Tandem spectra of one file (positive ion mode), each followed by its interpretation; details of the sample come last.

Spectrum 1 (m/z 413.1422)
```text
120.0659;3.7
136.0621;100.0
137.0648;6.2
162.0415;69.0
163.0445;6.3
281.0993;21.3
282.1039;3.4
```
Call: Level 2: N6-Threonylcarbamoyladenosine | C15H20N6O8 | [M+H]+ | C(O)C1OC(n2cnc3c(NC(=O)NC(C(=O)O)C(C)O)ncnc32)C(O)C1O. Class: Nucleosides, nucleotides, and analogues / Purine nucleosides. RT 2.4 min.
Peak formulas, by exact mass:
  m/z 120.0659 C4H10NO3+
  m/z 136.0621 C5H6N5+ protonated adenine
  m/z 162.0415 C6H4N5O+

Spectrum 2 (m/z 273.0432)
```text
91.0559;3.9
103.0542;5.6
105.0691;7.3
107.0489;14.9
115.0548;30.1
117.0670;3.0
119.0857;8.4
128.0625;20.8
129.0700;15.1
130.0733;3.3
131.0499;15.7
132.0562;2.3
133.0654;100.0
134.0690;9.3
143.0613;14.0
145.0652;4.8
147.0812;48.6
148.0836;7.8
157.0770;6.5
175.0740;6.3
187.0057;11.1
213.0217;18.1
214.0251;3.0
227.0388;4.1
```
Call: Ion formula C11H13O6S+; adduct and structure open. (p = 0.99). RT 2.6 min.
Peak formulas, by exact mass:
  m/z 103.0542 C8H7+ loss of C3H6O6S
  m/z 107.0489 C7H7O+ loss of C4H6O5S
  m/z 115.0548 C9H7+ loss of C2H6O6S
  m/z 119.0857 C9H11+ loss of C2H2O6S
  m/z 128.0625 C10H8+•
  m/z 129.0700 C10H9+ loss of CH4O6S
  m/z 131.0499 C9H7O+ loss of C2H6O5S
  m/z 133.0654 C9H9O+ loss of C2H4O5S
  m/z 145.0652 C10H9O+ loss of CH4O5S
  m/z 147.0812 C10H11O+ loss of CH2O5S
  m/z 187.0057 C7H7O4S+ loss of C4H6O2
  m/z 213.0217 C9H9O4S+ loss of C2H4O2
  m/z 227.0388 C10H11O4S+ loss of CH2O2

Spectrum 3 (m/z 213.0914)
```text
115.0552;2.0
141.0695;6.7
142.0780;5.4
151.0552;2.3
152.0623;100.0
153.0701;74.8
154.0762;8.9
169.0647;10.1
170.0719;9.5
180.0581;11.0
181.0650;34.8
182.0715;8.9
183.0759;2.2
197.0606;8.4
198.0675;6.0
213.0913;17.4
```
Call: Ion formula C14H13O2+; adduct and structure open. Class: Phenols. (p = 1.00). RT 3.0 min.
Peak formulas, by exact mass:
  m/z 141.0695 C11H9+ loss of C3H4O2
  m/z 152.0623 C12H8+•
  m/z 153.0701 C12H9+ loss of C2H4O2
  m/z 169.0647 C12H9O+ loss of C2H4O
  m/z 180.0581 C13H8O+•
  m/z 181.0650 C13H9O+ loss of CH4O
  m/z 197.0606 C13H9O2+ loss of CH4
  m/z 213.0913 C14H13O2+ precursor

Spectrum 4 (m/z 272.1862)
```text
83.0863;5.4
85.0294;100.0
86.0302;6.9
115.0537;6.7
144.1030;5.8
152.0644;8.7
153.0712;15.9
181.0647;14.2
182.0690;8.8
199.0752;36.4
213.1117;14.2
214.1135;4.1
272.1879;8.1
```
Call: Level 3: CAR 7:1 | C14H25NO4 | [M+H]+. RT 3.1 min.
Peak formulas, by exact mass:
  m/z 83.0863 C6H11+ loss of C8H15NO4
  m/z 85.0294 C4H5O2+ loss of C10H21NO2
  m/z 115.0537 C9H7+ loss of C5H19NO4
  m/z 144.1030 C7H14NO2+ loss of C7H12O2
  m/z 272.1879 C14H26NO4+ precursor

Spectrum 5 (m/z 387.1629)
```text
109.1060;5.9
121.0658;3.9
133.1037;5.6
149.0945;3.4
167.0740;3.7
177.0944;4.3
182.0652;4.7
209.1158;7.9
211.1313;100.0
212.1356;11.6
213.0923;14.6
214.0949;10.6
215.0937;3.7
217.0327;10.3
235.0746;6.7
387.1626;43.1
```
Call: Ion C16H28NaO9+, likely [M+Na]+ of C16H28O9; structure open. (p = 0.93). RT 3.3 min.
Peak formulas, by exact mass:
  m/z 209.1158 C10H18NaO3+ loss of C6H10O6
  m/z 211.1313 C10H20NaO3+ loss of C6H8O6
  m/z 213.0923 C14H13O2+ loss of C2H15NaO7
  m/z 217.0327 C6H10NaO7+ loss of C10H18O2
  m/z 387.1626 C16H28NaO9+ precursor

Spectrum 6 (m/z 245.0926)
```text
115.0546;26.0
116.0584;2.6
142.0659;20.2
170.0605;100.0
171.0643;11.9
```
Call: Ion C13H13N2O3+, likely [M+H]+ of C13H12N2O3; structure open. Class: Carboxylic acids and derivatives. (p = 1.00). RT 3.4 min.
Structure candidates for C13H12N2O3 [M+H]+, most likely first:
  Indolyl-3-acryloylglycine, O=C(O)CNC(=O)C=Cc1c[nH]c2ccccc12: 30%
  2-[3-(1H-indol-2-yl)prop-2-enoylamino]acetic acid, O=C(O)CNC(=O)C=Cc1cc2ccccc2[nH]1: 18%
  something else: 52%
Peak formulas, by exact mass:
  m/z 115.0546 C9H7+ loss of C4H6N2O3
  m/z 142.0659 C10H8N+ loss of C3H5NO3
  m/z 170.0605 C11H8NO+ loss of C2H5NO2

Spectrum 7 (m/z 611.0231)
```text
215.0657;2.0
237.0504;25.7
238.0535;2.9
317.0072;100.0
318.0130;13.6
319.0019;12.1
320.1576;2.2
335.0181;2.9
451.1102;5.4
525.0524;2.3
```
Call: Unknown. RT 2.6 min.

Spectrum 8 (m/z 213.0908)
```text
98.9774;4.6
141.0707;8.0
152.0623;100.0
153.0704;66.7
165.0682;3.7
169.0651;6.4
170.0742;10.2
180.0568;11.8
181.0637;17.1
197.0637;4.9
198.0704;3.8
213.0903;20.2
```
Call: Ion formula C14H13O2+; adduct and structure open. Class: Phenols. (p = 1.00). RT 3.5 min.
Peak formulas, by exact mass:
  m/z 141.0707 C11H9+ loss of C3H4O2
  m/z 152.0623 C12H8+•
  m/z 153.0704 C12H9+ loss of C2H4O2
  m/z 169.0651 C12H9O+ loss of C2H4O
  m/z 170.0742 C12H10O+•
  m/z 180.0568 C13H8O+•
  m/z 213.0903 C14H13O2+ precursor

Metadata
Source: Homo sapiens
Mass spectrometer: maXis
Study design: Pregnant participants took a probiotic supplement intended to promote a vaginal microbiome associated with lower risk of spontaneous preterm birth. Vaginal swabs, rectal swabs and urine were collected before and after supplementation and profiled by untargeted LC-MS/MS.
Sample: method: C18 RP-UHPLC, positive, Bruker maXis Impact; treatment: after probiotic supplement; clinical group: pregnant; material: urine
Data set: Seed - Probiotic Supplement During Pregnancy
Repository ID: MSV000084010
